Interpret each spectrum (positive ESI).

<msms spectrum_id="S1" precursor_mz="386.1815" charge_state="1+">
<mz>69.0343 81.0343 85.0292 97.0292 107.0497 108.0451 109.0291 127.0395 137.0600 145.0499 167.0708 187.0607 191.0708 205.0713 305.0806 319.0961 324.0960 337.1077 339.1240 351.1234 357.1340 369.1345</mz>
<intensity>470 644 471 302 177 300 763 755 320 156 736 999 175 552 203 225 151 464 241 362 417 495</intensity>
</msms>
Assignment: Composition C18H28NO8+; not identified further. Confidence 0.99. Observed at 14.5 min.
Fragment ions: 69.0343 = C4H5O+ | 81.0343 = C5H5O+ | 85.0292 = C4H5O2+ | 97.0292 = C5H5O2+ | 107.0497 = C7H7O+ | 109.0291 = C6H5O2+ | 127.0395 = C6H7O3+ | 137.0600 = C8H9O2+ | 145.0499 = C6H9O4+ | 167.0708 = C9H11O3+ | 187.0607 = C8H11O5+ | 191.0708 = C11H11O3+ | 205.0713 = C8H13O6+

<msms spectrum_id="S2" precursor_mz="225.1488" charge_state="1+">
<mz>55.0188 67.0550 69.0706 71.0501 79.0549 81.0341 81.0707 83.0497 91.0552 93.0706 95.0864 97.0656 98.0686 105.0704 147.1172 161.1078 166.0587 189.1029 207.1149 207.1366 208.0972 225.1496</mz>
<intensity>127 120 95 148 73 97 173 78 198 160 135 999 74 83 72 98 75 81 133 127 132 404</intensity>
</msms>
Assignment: Composition C13H21O3+; not identified further. Confidence 1.00. Observed at 14.5 min.
Fragment ions: 55.0188 = C3H3O+ | 67.0550 = C5H7+ | 69.0706 = C5H9+ | 71.0501 = C4H7O+ | 79.0549 = C6H7+ | 81.0341 = C5H5O+ | 81.0707 = C6H9+ | 83.0497 = C5H7O+ | 91.0552 = C7H7+ | 93.0706 = C7H9+ | 95.0864 = C7H11+ | 97.0656 = C6H9O+ | 105.0704 = C8H9+ | 147.1172 = C11H15+ | 225.1496 = precursor

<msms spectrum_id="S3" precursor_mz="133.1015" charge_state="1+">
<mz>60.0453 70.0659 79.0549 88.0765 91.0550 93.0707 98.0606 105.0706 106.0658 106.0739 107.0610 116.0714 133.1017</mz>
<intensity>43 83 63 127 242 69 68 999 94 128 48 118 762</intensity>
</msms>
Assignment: Composition C10H13+; not identified further. Class: Benzene and substituted derivatives. Confidence 1.00. Observed at 14.5 min.
Fragment ions: 79.0549 = C6H7+ | 91.0550 = C7H7+ | 93.0707 = C7H9+ | 105.0706 = C8H9+ | 133.1017 = precursor

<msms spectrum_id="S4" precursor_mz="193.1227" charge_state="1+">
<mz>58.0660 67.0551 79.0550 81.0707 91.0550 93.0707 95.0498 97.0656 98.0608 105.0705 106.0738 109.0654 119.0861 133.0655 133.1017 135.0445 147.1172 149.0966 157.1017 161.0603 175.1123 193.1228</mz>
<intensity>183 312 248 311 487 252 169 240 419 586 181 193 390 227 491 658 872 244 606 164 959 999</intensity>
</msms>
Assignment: Composition C12H17O2+; not identified further. Confidence 1.00. Observed at 14.6 min.
Fragment ions: 67.0551 = C5H7+ | 79.0550 = C6H7+ | 81.0707 = C6H9+ | 91.0550 = C7H7+ | 93.0707 = C7H9+ | 95.0498 = C6H7O+ | 97.0656 = C6H9O+ | 105.0705 = C8H9+ | 109.0654 = C7H9O+ | 119.0861 = C9H11+ | 133.0655 = C9H9O+ | 133.1017 = C10H13+ | 135.0445 = C8H7O2+ | 147.1172 = C11H15+ | 149.0966 = C10H13O+ | 157.1017 = C12H13+ | 175.1123 = C12H15O+ | 193.1228 = precursor

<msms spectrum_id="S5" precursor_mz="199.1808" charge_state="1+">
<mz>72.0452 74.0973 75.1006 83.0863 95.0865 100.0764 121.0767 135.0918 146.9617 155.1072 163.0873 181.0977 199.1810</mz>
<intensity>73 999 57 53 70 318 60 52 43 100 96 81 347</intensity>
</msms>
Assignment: Ion C11H23N2O+, likely [M+H]+ of C11H22N2O; structure open. Confidence 0.96. Observed at 14.6 min.
Fragment ions: 72.0452 = C3H6NO+ | 74.0973 = C4H12N+ | 83.0863 = C6H11+ | 95.0865 = C7H11+ | 100.0764 = C5H10NO+ | 199.1810 = precursor
Candidates for C11H22N2O [M+H]+, with the chance of each: 3-cyclohexyl-1,1-diethylurea, CCN(CC)C(=O)NC1CCCCC1: 0.16 | 3-(cyclopentylmethyl)-1,1-diethylurea, CCN(CC)C(=O)NCC1CCCC1: 0.05 | not listed: 0.79

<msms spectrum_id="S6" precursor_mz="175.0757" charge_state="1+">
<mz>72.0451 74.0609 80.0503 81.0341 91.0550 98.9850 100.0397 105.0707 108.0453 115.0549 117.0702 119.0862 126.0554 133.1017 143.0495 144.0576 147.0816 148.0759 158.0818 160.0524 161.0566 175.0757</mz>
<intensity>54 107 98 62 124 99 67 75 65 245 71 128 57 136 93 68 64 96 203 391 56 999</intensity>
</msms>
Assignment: Composition C11H11O2+; not identified further. Possibly formed in the source. Confidence 1.00. Observed at 14.6 min.
Fragment ions: 81.0341 = C5H5O+ | 91.0550 = C7H7+ | 105.0707 = C8H9+ | 115.0549 = C9H7+ | 117.0702 = C9H9+ | 119.0862 = C9H11+ | 143.0495 = C10H7O+ | 144.0576 = C10H8O+• | 147.0816 = C10H11O+ | 160.0524 = C10H8O2+• | 175.0757 = precursor

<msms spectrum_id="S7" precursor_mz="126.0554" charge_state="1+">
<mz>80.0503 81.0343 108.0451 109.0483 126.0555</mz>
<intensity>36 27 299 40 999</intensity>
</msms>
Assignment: Composition C6H8NO2+; not identified further. Confidence 1.00. Observed at 14.7 min.
Fragment ions: 80.0503 = C5H6N+ | 81.0343 = C5H5O+ | 108.0451 = C6H6NO+ | 126.0555 = precursor

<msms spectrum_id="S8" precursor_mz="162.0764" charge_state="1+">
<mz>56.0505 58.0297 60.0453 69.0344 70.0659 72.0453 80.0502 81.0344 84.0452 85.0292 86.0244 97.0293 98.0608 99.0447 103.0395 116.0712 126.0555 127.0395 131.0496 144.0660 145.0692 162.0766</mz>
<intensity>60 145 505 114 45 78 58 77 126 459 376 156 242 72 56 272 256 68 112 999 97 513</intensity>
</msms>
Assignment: Composition C6H12NO4+; not identified further. Confidence 1.00. Observed at 14.7 min.
Fragment ions: 56.0505 = C3H6N+ | 58.0297 = C2H4NO+ | 60.0453 = C2H6NO+ | 69.0344 = C4H5O+ | 70.0659 = C4H8N+ | 72.0453 = C3H6NO+ | 80.0502 = C5H6N+ | 81.0344 = C5H5O+ | 84.0452 = C4H6NO+ | 85.0292 = C4H5O2+ | 86.0244 = C3H4NO2+ | 97.0293 = C5H5O2+ | 98.0608 = C5H8NO+ | 99.0447 = C5H7O2+ | 103.0395 = C4H7O3+ | 116.0712 = C5H10NO2+ | 126.0555 = C6H8NO2+ | 127.0395 = C6H7O3+ | 144.0660 = C6H10NO3+ | 162.0766 = precursor
Candidates, with the chance of each: 2-amino-3,4,5,6-tetrahydroxyhexanal, NC(C=O)C(O)C(O)C(O)CO as [M+H-H2O]+: 0.11 | Glucosamine, NC1C(O)OC(CO)C(O)C1O as [M+H-H2O]+: 0.05 | 3-amino-2,3-dideoxy-scyllo-inosose, NC1CC(=O)C(O)C(O)C1O as [M+H]+: 0.03 | not listed: 0.81

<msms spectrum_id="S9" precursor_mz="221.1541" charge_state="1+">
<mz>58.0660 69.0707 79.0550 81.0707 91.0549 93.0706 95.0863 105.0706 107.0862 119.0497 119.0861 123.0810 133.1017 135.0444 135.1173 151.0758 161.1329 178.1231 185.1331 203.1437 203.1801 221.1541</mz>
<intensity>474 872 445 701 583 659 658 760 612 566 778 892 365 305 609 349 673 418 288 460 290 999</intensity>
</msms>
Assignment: Composition C14H21O2+; not identified further. Confidence 1.00. Observed at 14.7 min.
Fragment ions: 69.0707 = C5H9+ | 79.0550 = C6H7+ | 81.0707 = C6H9+ | 91.0549 = C7H7+ | 93.0706 = C7H9+ | 95.0863 = C7H11+ | 105.0706 = C8H9+ | 107.0862 = C8H11+ | 119.0497 = C8H7O+ | 119.0861 = C9H11+ | 123.0810 = C8H11O+ | 133.1017 = C10H13+ | 135.0444 = C8H7O2+ | 135.1173 = C10H15+ | 151.0758 = C9H11O2+ | 161.1329 = C12H17+ | 185.1331 = C14H17+ | 203.1437 = C14H19O+ | 221.1541 = precursor

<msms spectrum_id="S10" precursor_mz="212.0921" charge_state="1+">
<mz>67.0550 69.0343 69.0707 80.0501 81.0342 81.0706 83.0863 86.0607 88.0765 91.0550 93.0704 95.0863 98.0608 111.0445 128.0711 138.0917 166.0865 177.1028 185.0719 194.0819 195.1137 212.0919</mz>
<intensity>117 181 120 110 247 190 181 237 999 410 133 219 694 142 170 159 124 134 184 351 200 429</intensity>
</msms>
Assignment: Composition C10H14NO4+; not identified further. Confidence 0.99. Observed at 14.7 min.
Fragment ions: 67.0550 = C5H7+ | 69.0343 = C4H5O+ | 69.0707 = C5H9+ | 80.0501 = C5H6N+ | 81.0342 = C5H5O+ | 81.0706 = C6H9+ | 83.0863 = C6H11+ | 86.0607 = C4H8NO+ | 88.0765 = C4H10NO+ | 91.0550 = C7H7+ | 93.0704 = C7H9+ | 95.0863 = C7H11+ | 98.0608 = C5H8NO+ | 111.0445 = C6H7O2+ | 128.0711 = C6H10NO2+ | 138.0917 = C8H12NO+ | 166.0865 = C9H12NO2+ | 194.0819 = C10H12NO3+ | 212.0919 = precursor

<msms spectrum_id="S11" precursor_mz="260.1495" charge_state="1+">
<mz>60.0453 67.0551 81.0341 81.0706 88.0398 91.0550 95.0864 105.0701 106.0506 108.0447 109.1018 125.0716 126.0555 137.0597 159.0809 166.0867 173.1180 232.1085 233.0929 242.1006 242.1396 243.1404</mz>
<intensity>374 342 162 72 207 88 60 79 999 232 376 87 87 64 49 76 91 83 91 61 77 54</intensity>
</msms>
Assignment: Ion C12H22NO5+, likely [M+H]+ of C12H21NO5; structure open. Confidence 0.96. Observed at 14.7 min.
Fragment ions: 60.0453 = C2H6NO+ | 67.0551 = C5H7+ | 81.0341 = C5H5O+ | 81.0706 = C6H9+ | 88.0398 = C3H6NO2+ | 91.0550 = C7H7+ | 95.0864 = C7H11+ | 105.0701 = C8H9+ | 106.0506 = C3H8NO3+ | 108.0447 = C6H6NO+ | 109.1018 = C8H13+ | 126.0555 = C6H8NO2+ | 137.0597 = C8H9O2+ | 159.0809 = C11H11O+ | 166.0867 = C9H12NO2+ | 173.1180 = C9H17O3+ | 242.1396 = C12H20NO4+

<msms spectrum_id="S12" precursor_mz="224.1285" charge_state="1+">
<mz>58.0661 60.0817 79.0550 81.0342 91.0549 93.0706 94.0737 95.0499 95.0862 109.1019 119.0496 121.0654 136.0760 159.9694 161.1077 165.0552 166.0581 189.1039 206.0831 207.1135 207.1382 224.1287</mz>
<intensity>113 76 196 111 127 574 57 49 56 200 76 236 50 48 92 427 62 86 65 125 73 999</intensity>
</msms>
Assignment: Composition C12H18NO3+; not identified further. Confidence 1.00. Observed at 14.8 min.
Fragment ions: 58.0661 = C3H8N+ | 60.0817 = C3H10N+ | 79.0550 = C6H7+ | 81.0342 = C5H5O+ | 91.0549 = C7H7+ | 93.0706 = C7H9+ | 95.0499 = C6H7O+ | 95.0862 = C7H11+ | 109.1019 = C8H13+ | 119.0496 = C8H7O+ | 121.0654 = C8H9O+ | 136.0760 = C8H10NO+ | 165.0552 = C9H9O3+ | 224.1287 = precursor
Candidates for C12H18NO3 [M]+, with the chance of each: tyrosine betaine, C[N+](C)(C)C(Cc1ccc(O)cc1)C(=O)O: 0.10 | C[N+](C)(C)CC(OC(=O)O)c1ccccc1 (in silico): 0.05 | not listed: 0.85

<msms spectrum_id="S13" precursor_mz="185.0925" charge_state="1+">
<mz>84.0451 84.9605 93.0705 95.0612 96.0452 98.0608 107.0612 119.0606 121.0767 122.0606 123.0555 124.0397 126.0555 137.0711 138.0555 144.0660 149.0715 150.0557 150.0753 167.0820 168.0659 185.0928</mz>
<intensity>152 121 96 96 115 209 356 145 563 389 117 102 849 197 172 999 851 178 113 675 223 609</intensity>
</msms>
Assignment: Composition C8H13N2O3+; not identified further. Confidence 0.99. Observed at 14.8 min.
Fragment ions: 84.0451 = C4H6NO+ | 93.0705 = C7H9+ | 95.0612 = C5H7N2+ | 96.0452 = C5H6NO+ | 98.0608 = C5H8NO+ | 107.0612 = C6H7N2+ | 119.0606 = C7H7N2+ | 121.0767 = C7H9N2+ | 122.0606 = C7H8NO+ | 123.0555 = C6H7N2O+ | 124.0397 = C6H6NO2+ | 126.0555 = C6H8NO2+ | 137.0711 = C7H9N2O+ | 138.0555 = C7H8NO2+ | 144.0660 = C6H10NO3+ | 149.0715 = C8H9N2O+ | 150.0557 = C8H8NO2+ | 167.0820 = C8H11N2O2+ | 168.0659 = C8H10NO3+ | 185.0928 = precursor

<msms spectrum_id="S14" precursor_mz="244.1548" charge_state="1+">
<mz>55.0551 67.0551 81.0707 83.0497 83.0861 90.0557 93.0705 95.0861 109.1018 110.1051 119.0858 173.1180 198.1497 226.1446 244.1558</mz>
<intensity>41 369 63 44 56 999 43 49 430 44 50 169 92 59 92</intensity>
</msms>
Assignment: Composition C12H22NO4+; not identified further. Class: Carboxylic acids and derivatives. Confidence 1.00. Observed at 14.8 min.
Fragment ions: 55.0551 = C4H7+ | 67.0551 = C5H7+ | 81.0707 = C6H9+ | 83.0497 = C5H7O+ | 83.0861 = C6H11+ | 90.0557 = C3H8NO2+ | 93.0705 = C7H9+ | 95.0861 = C7H11+ | 109.1018 = C8H13+ | 119.0858 = C9H11+ | 173.1180 = C9H17O3+ | 198.1497 = C11H20NO2+ | 226.1446 = C12H20NO3+ | 244.1558 = precursor

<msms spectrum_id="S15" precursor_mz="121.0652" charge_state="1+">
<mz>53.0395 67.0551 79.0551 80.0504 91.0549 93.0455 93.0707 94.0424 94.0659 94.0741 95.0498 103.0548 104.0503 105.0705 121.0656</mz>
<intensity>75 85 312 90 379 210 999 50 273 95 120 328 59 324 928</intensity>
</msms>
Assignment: Composition C8H9O+; not identified further. Confidence 1.00. Observed at 14.9 min.
Fragment ions: 53.0395 = C4H5+ | 67.0551 = C5H7+ | 79.0551 = C6H7+ | 91.0549 = C7H7+ | 93.0707 = C7H9+ | 95.0498 = C6H7O+ | 103.0548 = C8H7+ | 121.0656 = precursor

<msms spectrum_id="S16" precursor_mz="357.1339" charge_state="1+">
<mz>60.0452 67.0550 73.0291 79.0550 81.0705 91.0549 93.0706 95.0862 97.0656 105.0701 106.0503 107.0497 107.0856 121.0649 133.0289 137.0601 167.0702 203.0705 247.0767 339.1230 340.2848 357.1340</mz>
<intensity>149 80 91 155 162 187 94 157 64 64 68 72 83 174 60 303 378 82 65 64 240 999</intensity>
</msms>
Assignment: Composition C20H21O6+; not identified further. Confidence 0.98. Observed at 14.9 min.
Fragment ions: 67.0550 = C5H7+ | 73.0291 = C3H5O2+ | 79.0550 = C6H7+ | 81.0705 = C6H9+ | 91.0549 = C7H7+ | 93.0706 = C7H9+ | 95.0862 = C7H11+ | 97.0656 = C6H9O+ | 105.0701 = C8H9+ | 107.0497 = C7H7O+ | 107.0856 = C8H11+ | 121.0649 = C8H9O+ | 133.0289 = C8H5O2+ | 137.0601 = C8H9O2+ | 167.0702 = C9H11O3+ | 203.0705 = C12H11O3+ | 247.0767 = C17H11O2+ | 357.1340 = precursor

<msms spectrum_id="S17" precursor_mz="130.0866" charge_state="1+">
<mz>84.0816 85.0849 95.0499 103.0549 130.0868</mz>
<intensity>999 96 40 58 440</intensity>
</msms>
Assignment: Ion C6H12NO2+, likely [M+H]+ of C6H11NO2; structure open. Confidence 0.91. Observed at 14.9 min.
Fragment ions: 84.0816 = C5H10N+ | 95.0499 = C6H7O+ | 130.0868 = precursor

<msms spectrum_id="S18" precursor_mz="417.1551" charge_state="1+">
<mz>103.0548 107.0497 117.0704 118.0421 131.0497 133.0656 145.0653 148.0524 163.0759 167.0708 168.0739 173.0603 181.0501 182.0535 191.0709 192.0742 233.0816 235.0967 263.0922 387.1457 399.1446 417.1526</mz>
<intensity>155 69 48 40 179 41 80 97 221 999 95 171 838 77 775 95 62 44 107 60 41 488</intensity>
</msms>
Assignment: Composition C22H25O8+; not identified further. Class: Furanoid lignans. Confidence 1.00. Observed at 14.9 min.
Fragment ions: 103.0548 = C8H7+ | 107.0497 = C7H7O+ | 117.0704 = C9H9+ | 131.0497 = C9H7O+ | 133.0656 = C9H9O+ | 145.0653 = C10H9O+ | 163.0759 = C10H11O2+ | 167.0708 = C9H11O3+ | 173.0603 = C11H9O2+ | 181.0501 = C9H9O4+ | 191.0709 = C11H11O3+ | 233.0816 = C13H13O4+ | 263.0922 = C14H15O5+ | 387.1457 = C21H23O7+ | 417.1526 = precursor

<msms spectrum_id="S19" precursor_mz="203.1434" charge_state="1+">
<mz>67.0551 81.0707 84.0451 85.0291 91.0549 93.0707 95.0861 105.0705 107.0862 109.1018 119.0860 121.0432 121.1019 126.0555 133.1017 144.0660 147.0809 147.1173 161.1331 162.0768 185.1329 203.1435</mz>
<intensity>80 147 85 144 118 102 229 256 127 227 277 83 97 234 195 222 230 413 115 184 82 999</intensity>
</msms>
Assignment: Composition C14H19O+; not identified further. Confidence 0.99. Observed at 15.0 min.
Fragment ions: 67.0551 = C5H7+ | 81.0707 = C6H9+ | 91.0549 = C7H7+ | 93.0707 = C7H9+ | 95.0861 = C7H11+ | 105.0705 = C8H9+ | 107.0862 = C8H11+ | 109.1018 = C8H13+ | 119.0860 = C9H11+ | 121.1019 = C9H13+ | 133.1017 = C10H13+ | 147.0809 = C10H11O+ | 147.1173 = C11H15+ | 161.1331 = C12H17+ | 185.1329 = C14H17+ | 203.1435 = precursor

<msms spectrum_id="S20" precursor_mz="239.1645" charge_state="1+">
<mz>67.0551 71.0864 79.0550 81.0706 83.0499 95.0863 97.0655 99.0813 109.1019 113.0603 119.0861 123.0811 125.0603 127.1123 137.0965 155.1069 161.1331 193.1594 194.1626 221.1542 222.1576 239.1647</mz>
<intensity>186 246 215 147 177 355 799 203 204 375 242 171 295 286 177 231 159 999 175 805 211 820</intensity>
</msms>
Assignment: Composition C14H23O3+; not identified further. Confidence 1.00. Observed at 15.1 min.
Fragment ions: 67.0551 = C5H7+ | 71.0864 = C5H11+ | 79.0550 = C6H7+ | 81.0706 = C6H9+ | 83.0499 = C5H7O+ | 95.0863 = C7H11+ | 97.0655 = C6H9O+ | 99.0813 = C6H11O+ | 109.1019 = C8H13+ | 113.0603 = C6H9O2+ | 119.0861 = C9H11+ | 123.0811 = C8H11O+ | 125.0603 = C7H9O2+ | 127.1123 = C8H15O+ | 137.0965 = C9H13O+ | 155.1069 = C9H15O2+ | 161.1331 = C12H17+ | 193.1594 = C13H21O+ | 221.1542 = C14H21O2+ | 239.1647 = precursor

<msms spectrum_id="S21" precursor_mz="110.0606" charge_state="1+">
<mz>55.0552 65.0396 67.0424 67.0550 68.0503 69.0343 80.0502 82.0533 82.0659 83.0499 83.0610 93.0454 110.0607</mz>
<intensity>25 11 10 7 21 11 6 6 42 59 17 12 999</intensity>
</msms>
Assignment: Composition C6H8NO+; not identified further. Confidence 0.95. Observed at 15.1 min.
Fragment ions: 55.0552 = C4H7+ | 65.0396 = C5H5+ | 67.0550 = C5H7+ | 68.0503 = C4H6N+ | 69.0343 = C4H5O+ | 80.0502 = C5H6N+ | 82.0659 = C5H8N+ | 83.0499 = C5H7O+ | 110.0607 = precursor

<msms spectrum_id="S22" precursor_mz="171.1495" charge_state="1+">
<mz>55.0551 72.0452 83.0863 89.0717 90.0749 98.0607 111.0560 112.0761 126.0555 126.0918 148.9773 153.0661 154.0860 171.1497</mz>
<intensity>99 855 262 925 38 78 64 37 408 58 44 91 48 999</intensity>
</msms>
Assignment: Ion C9H19N2O+, likely [M+H]+ of C9H18N2O; structure open. Confidence 0.95. Observed at 15.1 min.
Fragment ions: 55.0551 = C4H7+ | 72.0452 = C3H6NO+ | 83.0863 = C6H11+ | 89.0717 = C3H9N2O+ | 98.0607 = C5H8NO+ | 112.0761 = C6H10NO+ | 126.0918 = C7H12NO+ | 171.1497 = precursor
Candidates for C9H18N2O [M+H]+, with the chance of each: 3-Cyclohexyl-1,1-dimethylurea, CN(C)C(=O)NC1CCCCC1: 0.20 | not listed: 0.80

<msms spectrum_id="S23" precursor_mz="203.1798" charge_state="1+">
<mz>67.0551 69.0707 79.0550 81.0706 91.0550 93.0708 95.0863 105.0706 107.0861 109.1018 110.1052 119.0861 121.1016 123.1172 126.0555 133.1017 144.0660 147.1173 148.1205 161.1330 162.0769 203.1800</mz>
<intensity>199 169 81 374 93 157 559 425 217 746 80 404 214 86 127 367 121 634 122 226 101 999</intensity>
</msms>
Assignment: Composition C15H23+; not identified further. Confidence 1.00. Observed at 15.2 min.
Fragment ions: 67.0551 = C5H7+ | 69.0707 = C5H9+ | 79.0550 = C6H7+ | 81.0706 = C6H9+ | 91.0550 = C7H7+ | 93.0708 = C7H9+ | 95.0863 = C7H11+ | 105.0706 = C8H9+ | 107.0861 = C8H11+ | 109.1018 = C8H13+ | 119.0861 = C9H11+ | 121.1016 = C9H13+ | 123.1172 = C9H15+ | 133.1017 = C10H13+ | 147.1173 = C11H15+ | 161.1330 = C12H17+ | 203.1800 = precursor

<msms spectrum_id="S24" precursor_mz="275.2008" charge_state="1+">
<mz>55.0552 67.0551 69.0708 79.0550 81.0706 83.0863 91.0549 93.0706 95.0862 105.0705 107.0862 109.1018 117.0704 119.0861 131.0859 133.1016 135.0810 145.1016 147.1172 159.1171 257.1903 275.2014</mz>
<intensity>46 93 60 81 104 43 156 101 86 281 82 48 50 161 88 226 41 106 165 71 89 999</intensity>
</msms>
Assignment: Composition C18H27O2+; not identified further. Class: Fatty Acyls. Confidence 1.00. Observed at 15.3 min.
Fragment ions: 55.0552 = C4H7+ | 67.0551 = C5H7+ | 69.0708 = C5H9+ | 79.0550 = C6H7+ | 81.0706 = C6H9+ | 83.0863 = C6H11+ | 91.0549 = C7H7+ | 93.0706 = C7H9+ | 95.0862 = C7H11+ | 105.0705 = C8H9+ | 107.0862 = C8H11+ | 109.1018 = C8H13+ | 117.0704 = C9H9+ | 119.0861 = C9H11+ | 131.0859 = C10H11+ | 133.1016 = C10H13+ | 135.0810 = C9H11O+ | 145.1016 = C11H13+ | 147.1172 = C11H15+ | 159.1171 = C12H15+ | 275.2014 = precursor

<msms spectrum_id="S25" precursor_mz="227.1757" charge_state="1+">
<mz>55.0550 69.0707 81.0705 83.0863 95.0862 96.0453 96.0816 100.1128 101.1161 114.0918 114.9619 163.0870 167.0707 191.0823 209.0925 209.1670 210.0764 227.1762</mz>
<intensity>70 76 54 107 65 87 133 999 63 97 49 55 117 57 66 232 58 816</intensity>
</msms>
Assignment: Composition C12H23N2O2+; not identified further. Confidence 0.96. Observed at 15.3 min.
Fragment ions: 55.0550 = C4H7+ | 69.0707 = C5H9+ | 81.0705 = C6H9+ | 83.0863 = C6H11+ | 95.0862 = C7H11+ | 96.0453 = C5H6NO+ | 96.0816 = C6H10N+ | 100.1128 = C6H14N+ | 114.0918 = C6H12NO+ | 227.1762 = precursor

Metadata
Species: Cyrtopodium glutiniferum
Mass spectrometer: Q Exactive Plus
Preparation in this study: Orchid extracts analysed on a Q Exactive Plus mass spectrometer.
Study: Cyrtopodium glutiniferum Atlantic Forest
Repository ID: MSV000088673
